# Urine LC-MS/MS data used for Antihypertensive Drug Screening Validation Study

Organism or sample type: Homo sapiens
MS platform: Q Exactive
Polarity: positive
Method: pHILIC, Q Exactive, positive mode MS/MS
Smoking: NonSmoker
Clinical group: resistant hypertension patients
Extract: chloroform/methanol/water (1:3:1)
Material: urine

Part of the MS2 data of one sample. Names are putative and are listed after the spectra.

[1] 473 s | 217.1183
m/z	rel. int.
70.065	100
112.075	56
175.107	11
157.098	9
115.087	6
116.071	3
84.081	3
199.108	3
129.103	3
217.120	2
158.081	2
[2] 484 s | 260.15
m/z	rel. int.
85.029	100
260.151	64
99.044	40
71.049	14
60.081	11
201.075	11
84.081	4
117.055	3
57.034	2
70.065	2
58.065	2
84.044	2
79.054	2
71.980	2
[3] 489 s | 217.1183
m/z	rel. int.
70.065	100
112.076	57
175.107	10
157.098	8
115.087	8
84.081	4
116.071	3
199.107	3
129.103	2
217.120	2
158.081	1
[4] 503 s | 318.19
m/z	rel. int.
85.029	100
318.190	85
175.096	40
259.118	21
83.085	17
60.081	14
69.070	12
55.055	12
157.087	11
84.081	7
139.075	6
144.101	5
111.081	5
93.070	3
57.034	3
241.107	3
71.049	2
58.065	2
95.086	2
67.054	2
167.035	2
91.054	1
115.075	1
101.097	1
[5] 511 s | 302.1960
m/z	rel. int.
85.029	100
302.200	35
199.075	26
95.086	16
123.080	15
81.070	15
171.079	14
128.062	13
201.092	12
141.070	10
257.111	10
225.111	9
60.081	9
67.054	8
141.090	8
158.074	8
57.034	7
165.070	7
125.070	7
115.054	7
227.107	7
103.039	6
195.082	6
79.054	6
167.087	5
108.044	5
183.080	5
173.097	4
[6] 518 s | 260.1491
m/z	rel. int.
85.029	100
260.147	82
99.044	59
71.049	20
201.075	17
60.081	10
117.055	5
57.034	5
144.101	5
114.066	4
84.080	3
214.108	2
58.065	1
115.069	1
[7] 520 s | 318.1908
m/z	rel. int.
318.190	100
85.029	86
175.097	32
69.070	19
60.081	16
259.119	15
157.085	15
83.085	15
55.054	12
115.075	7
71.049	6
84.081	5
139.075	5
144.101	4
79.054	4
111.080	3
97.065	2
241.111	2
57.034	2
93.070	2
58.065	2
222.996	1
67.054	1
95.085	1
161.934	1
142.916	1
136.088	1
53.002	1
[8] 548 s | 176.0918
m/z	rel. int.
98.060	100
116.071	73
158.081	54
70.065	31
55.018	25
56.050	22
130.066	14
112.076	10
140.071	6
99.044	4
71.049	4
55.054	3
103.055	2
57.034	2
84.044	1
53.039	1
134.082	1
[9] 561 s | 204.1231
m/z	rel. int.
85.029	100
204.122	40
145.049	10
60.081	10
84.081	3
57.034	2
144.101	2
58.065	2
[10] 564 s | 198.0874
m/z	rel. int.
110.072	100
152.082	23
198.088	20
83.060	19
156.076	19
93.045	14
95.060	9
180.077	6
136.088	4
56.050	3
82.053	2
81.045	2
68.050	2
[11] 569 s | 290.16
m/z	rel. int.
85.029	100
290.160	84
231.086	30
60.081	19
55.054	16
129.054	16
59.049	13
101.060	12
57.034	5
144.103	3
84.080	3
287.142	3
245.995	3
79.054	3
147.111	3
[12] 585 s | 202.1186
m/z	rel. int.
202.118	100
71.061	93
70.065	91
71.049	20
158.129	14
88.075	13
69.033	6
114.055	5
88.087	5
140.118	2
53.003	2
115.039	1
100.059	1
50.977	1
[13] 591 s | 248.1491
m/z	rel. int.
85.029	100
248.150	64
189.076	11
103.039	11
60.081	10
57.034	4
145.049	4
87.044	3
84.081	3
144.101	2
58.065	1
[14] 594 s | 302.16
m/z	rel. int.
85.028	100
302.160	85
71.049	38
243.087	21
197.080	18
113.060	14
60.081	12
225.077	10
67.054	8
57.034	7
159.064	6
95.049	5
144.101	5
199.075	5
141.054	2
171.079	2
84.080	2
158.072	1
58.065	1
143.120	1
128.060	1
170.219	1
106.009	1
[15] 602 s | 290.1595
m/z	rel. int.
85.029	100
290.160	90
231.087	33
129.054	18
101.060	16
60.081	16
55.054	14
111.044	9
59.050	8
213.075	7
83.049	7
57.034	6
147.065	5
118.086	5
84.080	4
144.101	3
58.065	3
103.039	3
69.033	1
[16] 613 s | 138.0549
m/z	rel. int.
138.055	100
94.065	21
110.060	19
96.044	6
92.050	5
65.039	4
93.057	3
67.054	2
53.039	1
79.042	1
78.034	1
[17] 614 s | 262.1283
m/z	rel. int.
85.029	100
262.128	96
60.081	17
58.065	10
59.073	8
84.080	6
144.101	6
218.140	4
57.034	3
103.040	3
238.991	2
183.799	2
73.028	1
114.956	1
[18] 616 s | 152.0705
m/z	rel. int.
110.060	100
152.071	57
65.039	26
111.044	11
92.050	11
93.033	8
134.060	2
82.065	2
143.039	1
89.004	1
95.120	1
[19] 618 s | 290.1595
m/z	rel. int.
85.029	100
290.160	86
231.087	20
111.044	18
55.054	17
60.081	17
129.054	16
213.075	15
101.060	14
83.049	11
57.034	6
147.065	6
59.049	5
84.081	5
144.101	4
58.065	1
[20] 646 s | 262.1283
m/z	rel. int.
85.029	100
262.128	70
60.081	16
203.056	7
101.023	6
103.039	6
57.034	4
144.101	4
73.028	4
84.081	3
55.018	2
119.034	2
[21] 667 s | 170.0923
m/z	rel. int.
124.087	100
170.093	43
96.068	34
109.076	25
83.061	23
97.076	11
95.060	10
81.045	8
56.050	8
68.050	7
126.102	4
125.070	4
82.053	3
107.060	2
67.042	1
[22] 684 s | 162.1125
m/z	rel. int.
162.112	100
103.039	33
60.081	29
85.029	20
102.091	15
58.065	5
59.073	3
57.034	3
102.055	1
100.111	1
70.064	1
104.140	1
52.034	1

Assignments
1 (217.1183): Putatively 2,5-Bis(acetylamino)pentanoic acid (C9H16N2O4, [M+H]+): CC(=O)NCCCC(NC(C)=O)C(=O)O.
Peak assignments: 217.120 = C9H17N2O4+ precursor; 199.108 = C9H15N2O3+ (H2O lost); 175.107 = C7H15N2O3+ (C2H2O lost); 158.081 = C7H12NO3+ (C2H5NO lost); 157.098 = C7H13N2O2+ (C2H4O2 lost); 129.103 = C6H13N2O+ (C3H4O3 lost); 116.071 = C5H10NO2+; 115.087 = C5H11N2O+; 112.075 = C6H10NO+; 84.081 = C5H10N+; 70.065 = C4H8N+
2 (260.1500): CAR 5:1;O, C12H21NO5, [M+H]+; acylcarnitine by its class-specific fragments.
Peak assignments: 260.151 = C12H22NO5+ precursor; 201.075 = C9H13O5+ (C3H9N lost); 99.044 = C5H7O2+; 85.029 = C4H5O2+; 84.081 = C5H10N+; 71.049 = C4H7O+; 60.081 = C3H10N+
3 (217.1183): C9H16N2O4, seen as [M+H]+. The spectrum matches 2,5-Bis(acetylamino)pentanoic acid, CC(=O)NCCCC(NC(C)=O)C(=O)O (MSI level 2). (Organic acids and derivatives > Carboxylic acids and derivatives).
Peak assignments: 217.120 = C9H17N2O4+ precursor; 199.107 = C9H15N2O3+ (H2O lost); 175.107 = C7H15N2O3+ (C2H2O lost); 158.081 = C7H12NO3+ (C2H5NO lost); 157.098 = C7H13N2O2+ (C2H4O2 lost); 129.103 = C6H13N2O+ (C3H4O3 lost); 116.071 = C5H10NO2+; 115.087 = C5H11N2O+; 112.076 = C6H10NO+; 84.081 = C5H10N+; 70.065 = C4H8N+
4 (318.1900): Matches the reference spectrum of Suberoyl-L-carnitine. Formula C15H27NO6, ion [M+H]+, structure C[N+](C)(C)C(CCC(=O)[O-])OC(=O)CCCCCCC(=O)O. Stereochemistry is not determined.
Peak assignments: 318.190 = C15H28NO6+ precursor; 259.118 = C12H19O6+ (C3H9N lost); 241.107 = C12H17O5+ (C3H11NO lost); 175.096 = C8H15O4+ (*OC(=O)CCCCCCC(=O)O); 157.087 = C8H13O3+ (*C(=O)CCCCCCC(=O)O); 144.101 = C7H14NO2+ (*C(CCC(=O)[O-])[N+](C)(C)C); 139.075 = C8H11O2+; 111.081 = C7H11O+; 85.029 = C4H5O2+; 83.085 = C6H11+; 69.070 = C5H9+; 60.081 = C3H10N+ protonated trimethylamine
5 (302.1960): CAR 8:1;O, C15H27NO5, [M+H]+; acylcarnitine by its class-specific fragments.
Peak assignments: 173.097 = C12H13O+; 165.070 = C13H9+; 141.090 = C8H13O2+; 141.070 = C11H9+; 128.062 = C10H8+•; 123.080 = C8H11O+; 115.054 = C9H7+; 108.044 = C6H6NO+; 103.039 = C4H7O3+; 95.086 = C7H11+; 85.029 = C4H5O2+; 81.070 = C6H9+; 79.054 = C6H7+; 67.054 = C5H7+; 60.081 = C3H10N+; 57.034 = C3H5O+
6 (260.1491): [M+H]+ of CAR 5:1;O, C12H21NO5 (rule-based lipid annotation).
Peak assignments: 260.147 = C12H22NO5+ precursor; 201.075 = C9H13O5+ (C3H9N lost); 144.101 = C7H14NO2+; 117.055 = C5H9O3+; 99.044 = C5H7O2+; 85.029 = C4H5O2+; 71.049 = C4H7O+; 60.081 = C3H10N+; 57.034 = C3H5O+
7 (318.1908): [M+H]+ of CAR 8:1;O2, C15H27NO6 (rule-based lipid annotation). Only the carbons, unsaturation and extra oxygens of the chain are known.
Peak assignments: 318.190 = C15H28NO6+ precursor; 175.097 = C8H15O4+; 157.085 = C8H13O3+; 144.101 = C7H14NO2+; 139.075 = C8H11O2+; 115.075 = C6H11O2+; 85.029 = C4H5O2+; 84.081 = C5H10N+; 83.085 = C6H11+; 79.054 = C6H7+; 71.049 = C4H7O+; 69.070 = C5H9+; 60.081 = C3H10N+; 55.054 = C4H7+
8 (176.0918): No confident match or formula.
9 (204.1231): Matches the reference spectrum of Acetylcarnitine. Formula C9H17NO4, ion [M+H]+, structure CC(=O)OC(CC(=O)[O-])C[N+](C)(C)C. Lipid shorthand: CAR 2:0.
Peak assignments: 204.122 = C9H18NO4+ precursor; 145.049 = C6H9O4+ (C3H9N lost); 144.101 = C7H14NO2+ (C2H4O2 lost); 85.029 = C4H5O2+ acylcarnitine marker; 84.081 = C5H10N+; 60.081 = C3H10N+ protonated trimethylamine; 58.065 = C3H8N+ dimethyliminium; 57.034 = C3H5O+
10 (198.0874): N-Acetylhistidine, C8H11N3O3, [M+H]+, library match (level 2). SMILES CC(=O)NC(Cc1cnc[nH]1)C(=O)O Stereochemistry is not determined.
Peak assignments: 198.088 = C8H12N3O3+ precursor; 180.077 = C8H10N3O2+ (H2O lost); 156.076 = C6H10N3O2+ (C2H2O lost); 152.082 = C7H10N3O+ (CH2O2 lost); 110.072 = C5H8N3+ histidine immonium; 95.060 = C5H7N2+; 93.045 = C5H5N2+; 83.060 = C4H7N2+ (*Cc1cnc[nH]1); 81.045 = C4H5N2+ (*Cc1cnc[nH]1); 68.050 = C4H6N+; 56.050 = C3H6N+
11 (290.1600): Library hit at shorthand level: CAR 6:1;O2 | C13H23NO6 | [M+H]+. Belongs to acylcarnitine.
Peak assignments: 290.160 = C13H24NO6+ precursor; 231.086 = C10H15O6+ (C3H9N lost); 144.103 = C7H14NO2+; 129.054 = C6H9O3+; 101.060 = C5H9O2+; 85.029 = C4H5O2+; 60.081 = C3H10N+; 59.049 = C3H7O+; 57.034 = C3H5O+; 55.054 = C4H7+
12 (202.1186): Level 2: 2-Oxo-5-(3,3-dimethylguanidine-1-yl)pentanoic acid | C8H15N3O3 | [M+H]+ | CN(C)C(=N)NCCCC(=O)C(=O)O.
Peak assignments: 202.118 = C8H16N3O3+ precursor; 158.129 = C7H16N3O+ (CO2 lost); 140.118 = C7H14N3+ (CH2O3 lost); 115.039 = C5H7O3+ (*CCCC(=O)C(=O)O); 114.055 = C5H8NO2+ (C3H8N2O lost); 88.087 = C3H10N3+; 71.061 = C3H7N2+; 70.065 = C4H8N+; 69.033 = C4H5O+
13 (248.1491): [M+H]+ of CAR 4:0;O, C11H21NO5; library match, given at the level the spectrum supports. (acylcarnitine).
Peak assignments: 248.150 = C11H22NO5+ precursor; 189.076 = C8H13O5+ (C3H9N lost); 144.101 = C7H14NO2+; 103.039 = C4H7O3+; 85.029 = C4H5O2+; 60.081 = C3H10N+
14 (302.1600): Fragments are those of a acylcarnitine. Mass fits CAR 7:2;O2, C14H23NO6, as [M+H]+.
Peak assignments: 302.160 = C14H24NO6+ precursor; 243.087 = C11H15O6+ (C3H9N lost); 199.075 = C13H11O2+; 197.080 = C10H13O4+; 144.101 = C7H14NO2+; 113.060 = C6H9O2+; 95.049 = C6H7O+; 85.028 = C4H5O2+; 71.049 = C4H7O+; 67.054 = C5H7+; 60.081 = C3H10N+; 57.034 = C3H5O+
15 (290.1595): CAR 6:1;O2, C13H23NO6, [M+H]+ (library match). (acylcarnitine).
Peak assignments: 290.160 = C13H24NO6+ precursor; 231.087 = C10H15O6+ (C3H9N lost); 144.101 = C7H14NO2+; 129.054 = C6H9O3+; 103.039 = C4H7O3+; 101.060 = C5H9O2+; 85.029 = C4H5O2+; 83.049 = C5H7O+; 60.081 = C3H10N+; 59.050 = C3H7O+; 57.034 = C3H5O+; 55.054 = C4H7+
16 (138.0549): Neutral formula C7H7NO2 ([M+H]+); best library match Trigonelline, SMILES C[n+]1cccc(C(=O)[O-])c1. Compound class: Organoheterocyclic compounds / Pyridines and derivatives.
Peak assignments: 138.055 = C7H8NO2+ precursor; 110.060 = C6H8NO+ (CO lost); 96.044 = C5H6NO+ (C2H2O lost); 94.065 = C6H8N+ (CO2 lost); 93.057 = C6H7N+•; 92.050 = C6H6N+ (CH2O2 lost); 78.034 = C5H4N+ (C2H4O2 lost); 67.054 = C5H7+ (C2HNO2 lost); 65.039 = C5H5+ (C2H3NO2 lost); 53.039 = C4H5+ (C3H3NO2 lost)
17 (262.1283): Lipid: CAR 4:1;O2 (C11H19NO6, [M+H]+).
Peak assignments: 262.128 = C11H20NO6+ precursor; 144.101 = C7H14NO2+; 85.029 = C4H5O2+; 84.080 = C5H10N+; 60.081 = C3H10N+; 58.065 = C3H8N+
18 (152.0705): [M+H]+ of Acetaminophen (C8H9NO2); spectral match. CC(=O)Nc1ccc(O)cc1 The spectrum does not separate it from 2-Acetamidophenol (CC(=O)Nc1ccccc1O). Class: Phenols.
Peak assignments: 152.071 = C8H10NO2+ precursor; 134.060 = C8H8NO+ (H2O lost); 111.044 = C6H7O2+ (C2H3N lost); 110.060 = C6H8NO+ (C2H2O lost); 93.033 = C6H5O+ (C2H5NO lost); 92.050 = C6H6N+ (C2H4O2 lost); 82.065 = C5H8N+ (C3H2O2 lost); 65.039 = C5H5+ (C3H5NO2 lost)
19 (290.1595): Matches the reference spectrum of CAR 6:1;O2: C13H23NO6, ion [M+H]+.
Peak assignments: 290.160 = C13H24NO6+ precursor; 231.087 = C10H15O6+ (C3H9N lost); 213.075 = C10H13O5+ (C3H11NO lost); 144.101 = C7H14NO2+; 129.054 = C6H9O3+; 111.044 = C6H7O2+; 101.060 = C5H9O2+; 85.029 = C4H5O2+; 84.081 = C5H10N+; 83.049 = C5H7O+; 60.081 = C3H10N+; 59.049 = C3H7O+; 58.065 = C3H8N+; 57.034 = C3H5O+; 55.054 = C4H7+
20 (262.1283): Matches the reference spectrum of CAR 4:1;O2: C11H19NO6, ion [M+H]+. (acylcarnitine).
Peak assignments: 262.128 = C11H20NO6+ precursor; 203.056 = C8H11O6+ (C3H9N lost); 144.101 = C7H14NO2+; 103.039 = C4H7O3+; 101.023 = C4H5O3+; 85.029 = C4H5O2+; 73.028 = C3H5O2+; 60.081 = C3H10N+; 57.034 = C3H5O+
21 (170.0923): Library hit: 3-methylhistidine; C7H11N3O2; [M+H]+; Cn1cncc1CC(N)C(=O)O. Alternative with the same formula: alpha-Methylhistidine (CC(N)(Cc1c[nH]cn1)C(=O)O).
Peak assignments: 170.093 = C7H12N3O2+ precursor; 125.070 = C6H9N2O+ (CH3NO lost); 124.087 = C6H10N3+ (CH2O2 lost); 109.076 = C6H9N2+ (CH3NO2 lost); 107.060 = C6H7N2+ (CH5NO2 lost); 97.076 = C5H9N2+ (C2H3NO2 lost); 95.060 = C5H7N2+ (C2H5NO2 lost); 83.061 = C4H7N2+ (C3H5NO2 lost); 81.045 = C4H5N2+ (C3H7NO2 lost); 68.050 = C4H6N+; 56.050 = C3H6N+
22 (162.1125): [M+H]+ of Carnitine (C7H15NO3); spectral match. C[N+](C)(C)CC(O)CC(=O)[O-].
Peak assignments: 162.112 = C7H16NO3+ precursor; 103.039 = C4H7O3+ (C3H9N lost); 102.091 = C5H12NO+ (C2H4O2 lost); 85.029 = C4H5O2+ acylcarnitine marker; 60.081 = C3H10N+ protonated trimethylamine; 58.065 = C3H8N+ dimethyliminium; 57.034 = C3H5O+
